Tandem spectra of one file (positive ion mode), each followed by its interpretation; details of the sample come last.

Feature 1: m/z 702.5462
313.2747  590 C19H37O3+,
339.2906  380 C21H39O3+,
364.2624  182,
390.2780  360 C20H41NO4P+,
436.2829  42 C21H43NO6P+,
561.5245  265 C37H69O3+,
579.5358  43 C37H71O4+,
610.5886  39,
684.5325  45 C39H75NO6P+,
702.5437  999 C39H77NO7P+ precursor
-> Ion formula C39H77NO7P+; adduct and structure open. Likely class: Glycerophospholipids. Elutes at 7.1 min.

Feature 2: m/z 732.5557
184.0732  153 C5H15NO4P+,
292.2996  47 C20H38N+,
313.2747  625 C19H37O3+,
339.2920  369 C24H37N+•,
364.2627  96,
390.2772  222 C20H41NO4P+,
561.5277  135 C37H69O3+,
591.5355  748 C38H71O4+,
702.5445  416 C39H77NO7P+,
732.5598  999 C40H79NO8P+ precursor
-> Level 4: C40H79NO8P+. Elutes at 7.1 min.

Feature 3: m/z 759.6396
184.0735  464 C5H15NO4P+,
603.5364  81,
741.6298  21 C43H86N2O5P+,
744.5890  104,
759.6340  999 C43H88N2O6P+ precursor
-> sphingomyelin; SM 38:1;O2; C43H87N2O6P; [M+H]+. Elutes at 7.1 min.

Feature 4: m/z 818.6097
184.0733  395 C5H15NO4P+,
759.5522  24,
759.6390  321,
760.5853  127,
818.6074  999 C48H85NO7P+ precursor
-> Level 3: PC O-40:7 | C48H84NO7P | [M+H]+. Elutes at 7.1 min.

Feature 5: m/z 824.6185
184.0732  172 C5H15NO4P+,
679.5618  13,
762.6006  13,
818.6067  38,
820.6194  108,
822.0045  11,
824.6163  999 C47H87NO8P+ precursor
-> Ion formula C47H87NO8P+; adduct and structure open. Likely class: Glycerophospholipids. Elutes at 7.1 min.

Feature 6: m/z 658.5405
203.1796  50 C15H23+,
269.2260  82 C20H29+,
287.2378  138 C20H31O+,
307.3006  129 C21H39O+,
337.2747  960 C21H37O3+,
361.2738  217 C23H37O3+,
508.2842  90,
623.5087  141,
635.5420  944,
641.5150  415 C41H69O5+,
658.5421  999 C41H72NO5+ precursor
-> [M+NH4]+ of DG 18:2_20:4, C41H68O5 (rule-based lipid annotation). Elutes at 7.2 min.

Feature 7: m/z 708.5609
133.0993  31,
159.1170  34 C12H15+,
161.1339  30,
171.1138  69,
201.1672  29,
203.1807  76 C15H23+,
287.2369  36 C20H31O+,
311.2385  36 C22H31O+,
313.2568  38,
361.2747  123 C23H37O3+,
363.2913  123 C23H39O3+,
387.2900  477 C25H39O3+,
665.5010  38,
673.5203  139 C45H69O4+,
691.5151  164,
691.5458  100,
706.3149  54,
708.5615  999 C45H74NO5+ precursor
-> Precursor ion composition C45H74NO5+; no structure assigned. Elutes at 7.2 min.

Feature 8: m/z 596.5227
225.2173  60,
245.2217  54,
263.2316  111,
297.2428  93 C18H33O3+,
299.2586  896 C18H35O3+,
311.2590  110 C19H35O3+,
311.2739  71 C23H35+,
325.2825  133,
337.2744  542 C21H37O3+,
337.2957  63,
339.2866  104,
561.4571  61,
561.4872  999 C36H65O4+,
569.5290  96,
579.4939  195,
587.4611  83,
587.5389  853,
596.5244  733 C36H70NO5+ precursor
-> diacylglycerol; DG 15:0_18:2; C36H66O5; [M+NH4]+. Elutes at 7.2 min.

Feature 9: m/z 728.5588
337.2744  202 C21H37O3+,
339.2899  283 C21H39O3+,
364.2604  13 C18H39NO4P+,
365.3054  29 C23H41O3+,
390.2774  153 C20H41NO4P+,
392.2928  107 C20H43NO4P+,
462.2987  17 C23H45NO6P+,
561.4865  12 C36H65O4+,
587.5411  132 C39H71O3+,
599.5048  23 C39H67O4+,
617.5154  215,
710.5491  19 C41H77NO6P+,
728.5601  999 C41H79NO7P+ precursor
-> Ion formula C41H79NO7P+; adduct and structure open. Likely class: Glycerophospholipids. Elutes at 7.3 min.

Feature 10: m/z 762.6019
184.0735  353 C5H15NO4P+,
728.5628  15 C41H79NO7P+,
760.1928  48,
762.6024  999 C42H85NO8P+ precursor
-> Fragments are those of a phosphatidylcholine. Mass fits PC 34:0, C42H84NO8P, as [M+H]+. Elutes at 7.3 min.

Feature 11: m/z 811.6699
184.0733  370 C5H15NO4P+,
752.5300  23,
753.5623  28,
793.6603  27 C47H90N2O5P+,
801.6221  112,
809.0983  22,
811.6630  999 C47H92N2O6P+ precursor
-> Lipid: SM 42:3;O2 (C47H91N2O6P, [M+H]+). Elutes at 7.3 min.

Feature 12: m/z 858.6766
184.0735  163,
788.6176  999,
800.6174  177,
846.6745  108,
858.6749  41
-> Not annotated. Elutes at 7.3 min.

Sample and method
Sample origin: Rattus norvegicus
Preparation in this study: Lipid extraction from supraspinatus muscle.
Time: 30 days after surgery
Health: rotator cuff tear
Setting: left shoulder
Material: supraspinatus muscle
Dataset: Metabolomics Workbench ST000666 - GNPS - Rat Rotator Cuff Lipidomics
